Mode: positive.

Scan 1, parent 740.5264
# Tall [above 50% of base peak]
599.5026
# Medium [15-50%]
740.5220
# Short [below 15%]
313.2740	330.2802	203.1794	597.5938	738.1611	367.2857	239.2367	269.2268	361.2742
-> phosphatidylethanolamine; PE 36:4; C41H74NO8P; [M+H]+. Observed at 382 s.
Fragment ions: 740.5220 C41H75NO8P+ (precursor); 599.5026 C39H67O4+; 313.2740 C19H37O3+

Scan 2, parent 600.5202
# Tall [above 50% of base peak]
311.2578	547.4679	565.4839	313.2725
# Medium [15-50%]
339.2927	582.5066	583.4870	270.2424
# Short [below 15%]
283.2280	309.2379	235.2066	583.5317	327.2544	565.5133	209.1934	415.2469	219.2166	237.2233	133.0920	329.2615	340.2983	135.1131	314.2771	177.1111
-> Ion formula C35H70NO6+; adduct and structure open. Observed at 334 s.
Fragment ions: 582.5066 C35H68NO5+ loss of H2O; 565.4839 C35H65O5+ loss of H2O + NH3; 327.2544 C19H35O4+; 313.2725 C19H37O3+; 311.2578 C19H35O3+; 283.2280 C17H31O3+; 270.2424 C16H32NO2+; 235.2066 C16H27O+

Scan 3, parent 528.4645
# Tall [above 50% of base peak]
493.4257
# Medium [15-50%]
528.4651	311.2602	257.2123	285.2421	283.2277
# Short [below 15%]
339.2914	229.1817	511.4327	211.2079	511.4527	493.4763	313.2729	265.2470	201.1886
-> Fragments are those of a diacylglycerol. Mass fits DG 28:1, C31H58O5, as [M+NH4]+. Observed at 374 s.
Fragment ions: 528.4651 C31H62NO5+ (precursor); 511.4327 C31H59O5+ loss of NH3; 493.4257 C31H57O4+ loss of H2O + NH3; 285.2421 C17H33O3+; 283.2277 C17H31O3+; 257.2123 C15H29O3+; 229.1817 C16H23N+•

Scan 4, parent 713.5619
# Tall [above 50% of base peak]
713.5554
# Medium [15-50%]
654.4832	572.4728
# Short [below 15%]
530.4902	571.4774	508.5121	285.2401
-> [M+Na]+ of SM 33:0;O2, C38H79N2O6P. Observed at 344 s.
Fragment ions: 713.5554 C38H79N2NaO6P+ (precursor); 654.4832 C35H70NNaO6P+ loss of C3H9N

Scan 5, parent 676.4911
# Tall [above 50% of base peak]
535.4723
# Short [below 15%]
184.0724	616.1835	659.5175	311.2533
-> Ion formula C36H71NO8P+; adduct and structure open. Class: Glycerophospholipids. Observed at 354 s.
Fragment ions: 535.4723 C34H63O4+; 184.0724 C5H15NO4P+

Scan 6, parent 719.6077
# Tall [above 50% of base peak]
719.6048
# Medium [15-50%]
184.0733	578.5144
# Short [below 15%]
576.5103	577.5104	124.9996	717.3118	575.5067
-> [M+H]+ of SM 35:0;O2, C40H83N2O6P (rule-based lipid annotation). Only the total of carbons and double bonds is known. Observed at 380 s.
Fragment ions: 719.6048 C40H84N2O6P+ (precursor); 576.5103 C33H71NO4P+; 184.0733 C5H15NO4P+

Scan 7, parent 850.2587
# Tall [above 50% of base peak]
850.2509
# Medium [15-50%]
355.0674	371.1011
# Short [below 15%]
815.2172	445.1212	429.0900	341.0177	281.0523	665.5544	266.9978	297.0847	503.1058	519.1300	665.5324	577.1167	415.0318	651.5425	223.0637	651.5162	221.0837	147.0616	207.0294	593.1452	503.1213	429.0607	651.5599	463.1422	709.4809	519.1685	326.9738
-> No confident match or formula. Observed at 373 s.

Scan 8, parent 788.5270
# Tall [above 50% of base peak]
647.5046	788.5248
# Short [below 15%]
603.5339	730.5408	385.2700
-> Ion formula C45H75NO8P+; adduct and structure open. Class: Glycerophospholipids. Observed at 358 s.
Fragment ions: 788.5248 C45H75NO8P+ (precursor); 647.5046 C43H67O4+; 603.5339 C39H71O4+

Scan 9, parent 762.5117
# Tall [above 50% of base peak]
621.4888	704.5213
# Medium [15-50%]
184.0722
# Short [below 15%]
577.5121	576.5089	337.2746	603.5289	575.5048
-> Ion formula C43H73NO8P+; adduct and structure open. Class: Glycerophospholipids. Observed at 336 s.
Fragment ions: 621.4888 C41H65O4+; 184.0722 C5H15NO4P+

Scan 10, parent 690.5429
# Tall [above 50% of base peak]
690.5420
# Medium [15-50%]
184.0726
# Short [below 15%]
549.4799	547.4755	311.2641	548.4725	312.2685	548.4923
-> Level 3: PC O-30:1 | C38H76NO7P | [M+H]+. Observed at 346 s.
Fragment ions: 690.5420 C38H77NO7P+ (precursor); 184.0726 C5H15NO4P+

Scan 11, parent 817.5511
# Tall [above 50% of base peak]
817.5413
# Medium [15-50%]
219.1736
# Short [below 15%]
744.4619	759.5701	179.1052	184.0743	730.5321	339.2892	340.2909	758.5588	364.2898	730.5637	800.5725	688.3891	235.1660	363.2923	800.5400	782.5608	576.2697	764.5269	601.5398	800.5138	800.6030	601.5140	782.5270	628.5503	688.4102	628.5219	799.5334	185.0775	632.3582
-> Ion formula C48H73N4O7+; adduct and structure open. Class: Benzene and substituted derivatives. Observed at 348 s.
Fragment ions: 817.5413 C48H73N4O7+ (precursor); 576.2697 C32H38N3O7+; 339.2892 C21H39O3+; 235.1660 C10H23N2O4+; 219.1736 C15H23O+; 184.0743 C10H8N4+•; 179.1052 C9H13N3O+•
Structure candidates for C48H69N3O7 [M+NH4]+, most likely first: CC(C)(C)c1cc(Cn2c(=O)n(Cc3cc(C(C)(C)C)c(O)c(C(C)(C)C)c3)c(=O)n(Cc3cc(C(C)(C)C)c(O)c(C(C)(C)CO)c3)c2=O)cc(C(C)(C)C)c1O (in silico), p=8%; CC(C)(C)c1cc(Cn2c(=O)n(Cc3cc(C(C)(C)C)c(O)c(C(C)(C)C)c3)c(=O)n(Cc3cc(C(C)(C)C)c(O)c(C(C)(C)C)c3O)c2=O)cc(C(C)(C)C)c1O (in silico), p=6%; none of these, p=86%

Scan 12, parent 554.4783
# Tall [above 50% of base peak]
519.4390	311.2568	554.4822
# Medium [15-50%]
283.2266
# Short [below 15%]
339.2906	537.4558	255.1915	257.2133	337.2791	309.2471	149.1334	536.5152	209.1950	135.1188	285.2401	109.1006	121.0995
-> Level 3: DG 14:1_16:1 | C33H60O5 | [M+NH4]+. Observed at 384 s.
Fragment ions: 554.4822 C33H64NO5+ (precursor); 519.4390 C33H59O4+ loss of H2O + NH3; 339.2906 C21H39O3+; 311.2568 C19H35O3+; 283.2266 C17H31O3+

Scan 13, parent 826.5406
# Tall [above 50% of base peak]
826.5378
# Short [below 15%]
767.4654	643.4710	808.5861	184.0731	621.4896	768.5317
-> Likely formula C46H78NO8P ([M+Na]+, ion C46H78NNaO8P+). Class: Glycerophospholipids. Observed at 333 s.
Fragment ions: 826.5378 C46H78NNaO8P+ (precursor); 767.4654 C43H69NaO8P+ loss of C3H9N

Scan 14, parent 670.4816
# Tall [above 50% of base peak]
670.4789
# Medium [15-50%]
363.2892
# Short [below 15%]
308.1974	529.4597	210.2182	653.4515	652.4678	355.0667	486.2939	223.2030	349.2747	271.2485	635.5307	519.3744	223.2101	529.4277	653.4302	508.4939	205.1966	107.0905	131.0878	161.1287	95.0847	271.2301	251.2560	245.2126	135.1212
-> Likely formula C37H68NO7P ([M+H]+, ion C37H69NO7P+). Class: Glycerophospholipids. Observed at 352 s.
Fragment ions: 670.4789 C37H69NO7P+ (precursor); 653.4515 C37H66O7P+ loss of NH3; 652.4678 C37H67NO6P+ loss of H2O; 529.4597 C35H61O3+; 363.2892 C23H39O3+; 308.1974 C14H31NO4P+

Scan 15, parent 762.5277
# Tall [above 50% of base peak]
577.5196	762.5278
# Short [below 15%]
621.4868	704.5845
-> Ion formula C40H77NO10P+; adduct and structure open. Class: Glycerophospholipids. Observed at 357 s.
Fragment ions: 762.5278 C40H77NO10P+ (precursor); 621.4868 C34H70O7P+; 577.5196 C37H69O4+

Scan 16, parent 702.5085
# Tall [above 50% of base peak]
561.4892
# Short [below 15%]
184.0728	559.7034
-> Ion formula C38H73NO8P+; adduct and structure open. Class: Glycerophospholipids. Observed at 359 s.
Fragment ions: 561.4892 C36H65O4+; 184.0728 C5H15NO4P+

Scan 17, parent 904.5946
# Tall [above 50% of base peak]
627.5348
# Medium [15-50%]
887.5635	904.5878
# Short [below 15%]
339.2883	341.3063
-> Likely formula C47H83O13P ([M+NH4]+, ion C47H87NO13P+). Class: Glycerophospholipids. Observed at 358 s.
Fragment ions: 904.5878 C47H87NO13P+ (precursor); 887.5635 C47H84O13P+ loss of NH3; 627.5348 C41H71O4+

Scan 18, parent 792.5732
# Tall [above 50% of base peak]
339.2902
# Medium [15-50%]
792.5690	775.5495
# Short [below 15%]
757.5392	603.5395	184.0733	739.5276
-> Likely formula C42H79O10P ([M+NH4]+, ion C42H83NO10P+). Class: Glycerophospholipids. Observed at 348 s.
Fragment ions: 792.5690 C42H83NO10P+ (precursor); 775.5495 C42H80O10P+ loss of NH3; 757.5392 C42H78O9P+ loss of H2O + NH3; 339.2902 C21H39O3+

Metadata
Method: positive mode QTOF lipidomics
Run type: pooled QC
Dataset: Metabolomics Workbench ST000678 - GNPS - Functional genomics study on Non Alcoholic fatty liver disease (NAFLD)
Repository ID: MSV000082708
